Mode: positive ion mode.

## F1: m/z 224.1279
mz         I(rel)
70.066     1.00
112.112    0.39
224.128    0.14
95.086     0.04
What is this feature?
Unknown. Collision energy 27.5.

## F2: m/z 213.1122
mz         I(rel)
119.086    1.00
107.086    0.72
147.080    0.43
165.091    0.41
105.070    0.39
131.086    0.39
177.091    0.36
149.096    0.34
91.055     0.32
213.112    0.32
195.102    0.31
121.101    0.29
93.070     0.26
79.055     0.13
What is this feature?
Ion C11H17O4+, likely [M+H]+ of C11H16O4; structure open. Estimated probability 0.90. Collision energy 27.5.
Peak assignments: 213.112: C11H17O4+ (precursor); 195.102: C11H15O3+; 177.091: C11H13O2+; 165.091: C10H13O2+; 149.096: C10H13O+; 147.080: C10H11O+; 131.086: C10H11+; 121.101: C9H13+; 119.086: C9H11+; 107.086: C8H11+; 105.070: C8H9+; 93.070: C7H9+; 91.055: C7H7+; 79.055: C6H7+

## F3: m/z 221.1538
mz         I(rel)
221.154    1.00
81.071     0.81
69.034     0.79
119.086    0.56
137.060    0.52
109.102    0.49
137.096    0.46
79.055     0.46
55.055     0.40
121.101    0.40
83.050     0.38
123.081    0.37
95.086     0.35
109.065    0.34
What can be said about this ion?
The ion is C14H21O2+. Estimated probability 1.00. Collision energy 27.5.
Peak assignments: 221.154: C14H21O2+ (precursor); 137.096: C9H13O+; 137.060: C8H9O2+; 123.081: C8H11O+; 121.101: C9H13+; 119.086: C9H11+; 109.102: C8H13+; 109.065: C7H9O+; 95.086: C7H11+; 83.050: C5H7O+; 81.071: C6H9+; 79.055: C6H7+; 69.034: C4H5O+; 55.055: C4H7+

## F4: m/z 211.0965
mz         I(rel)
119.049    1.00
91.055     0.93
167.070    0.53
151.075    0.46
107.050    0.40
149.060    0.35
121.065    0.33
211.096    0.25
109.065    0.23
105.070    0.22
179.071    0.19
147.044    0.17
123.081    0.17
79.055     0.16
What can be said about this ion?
The ion is C11H15O4+. Estimated probability 1.00. Collision energy 27.5.
Peak assignments: 211.096: C11H15O4+ (precursor); 179.071: C10H11O3+; 167.070: C9H11O3+; 151.075: C9H11O2+; 149.060: C9H9O2+; 147.044: C9H7O2+; 123.081: C8H11O+; 121.065: C8H9O+; 119.049: C8H7O+; 109.065: C7H9O+; 107.050: C7H7O+; 105.070: C8H9+; 91.055: C7H7+; 79.055: C6H7+

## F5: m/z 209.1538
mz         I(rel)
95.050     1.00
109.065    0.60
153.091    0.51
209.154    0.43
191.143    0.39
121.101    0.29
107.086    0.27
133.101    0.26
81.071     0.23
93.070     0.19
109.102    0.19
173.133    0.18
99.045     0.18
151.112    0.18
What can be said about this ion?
The ion is C13H21O2+. Estimated probability 1.00. Collision energy 27.5.
Peak assignments: 209.154: C13H21O2+ (precursor); 191.143: C13H19O+; 173.133: C13H17+; 153.091: C9H13O2+; 151.112: C10H15O+; 133.101: C10H13+; 121.101: C9H13+; 109.102: C8H13+; 109.065: C7H9O+; 107.086: C8H11+; 99.045: C5H7O2+; 95.050: C6H7O+; 93.070: C7H9+; 81.071: C6H9+

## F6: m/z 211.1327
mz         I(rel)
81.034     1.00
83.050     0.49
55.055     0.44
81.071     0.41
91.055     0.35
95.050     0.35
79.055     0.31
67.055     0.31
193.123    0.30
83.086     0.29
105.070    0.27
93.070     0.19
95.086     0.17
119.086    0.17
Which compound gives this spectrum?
The ion is C12H19O3+. Estimated probability 1.00. Collision energy 27.5.
Ranked candidates for C12H18O3 [M+H]+: 2-furan-octanoic acid, O=C(O)CCCCCCCc1ccco1 (0.47); other (0.53)
Peak assignments: 193.123: C12H17O2+; 119.086: C9H11+; 105.070: C8H9+; 95.086: C7H11+; 95.050: C6H7O+; 93.070: C7H9+; 91.055: C7H7+; 83.086: C6H11+; 83.050: C5H7O+; 81.071: C6H9+; 81.034: C5H5O+; 79.055: C6H7+; 67.055: C5H7+; 55.055: C4H7+

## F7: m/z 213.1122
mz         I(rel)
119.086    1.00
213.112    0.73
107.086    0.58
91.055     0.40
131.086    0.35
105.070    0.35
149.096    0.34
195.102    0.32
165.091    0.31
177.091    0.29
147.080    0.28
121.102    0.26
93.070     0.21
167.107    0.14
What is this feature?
Ion C11H17O4+, likely [M+H]+ of C11H16O4; structure open. Estimated probability 0.90. Collision energy 27.5.
Peak assignments: 213.112: C11H17O4+ (precursor); 195.102: C11H15O3+; 177.091: C11H13O2+; 167.107: C10H15O2+; 165.091: C10H13O2+; 149.096: C10H13O+; 147.080: C10H11O+; 131.086: C10H11+; 121.102: C9H13+; 119.086: C9H11+; 107.086: C8H11+; 105.070: C8H9+; 93.070: C7H9+; 91.055: C7H7+

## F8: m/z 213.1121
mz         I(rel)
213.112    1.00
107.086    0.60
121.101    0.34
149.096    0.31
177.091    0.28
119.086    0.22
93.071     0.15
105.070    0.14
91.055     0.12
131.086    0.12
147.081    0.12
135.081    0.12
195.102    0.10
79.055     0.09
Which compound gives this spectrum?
Ion C11H17O4+, likely [M+H]+ of C11H16O4; structure open. Estimated probability 0.89. Collision energy 27.5.
Peak assignments: 213.112: C11H17O4+ (precursor); 195.102: C11H15O3+; 177.091: C11H13O2+; 149.096: C10H13O+; 147.081: C10H11O+; 135.081: C9H11O+; 131.086: C10H11+; 121.101: C9H13+; 119.086: C9H11+; 107.086: C8H11+; 105.070: C8H9+; 93.071: C7H9+; 91.055: C7H7+; 79.055: C6H7+

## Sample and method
Organism listed for the study: Punica granatum
MS platform: Q Exactive
Dataset: Reference metabolome of Punica granatum, several tissues, redundant spectra removed
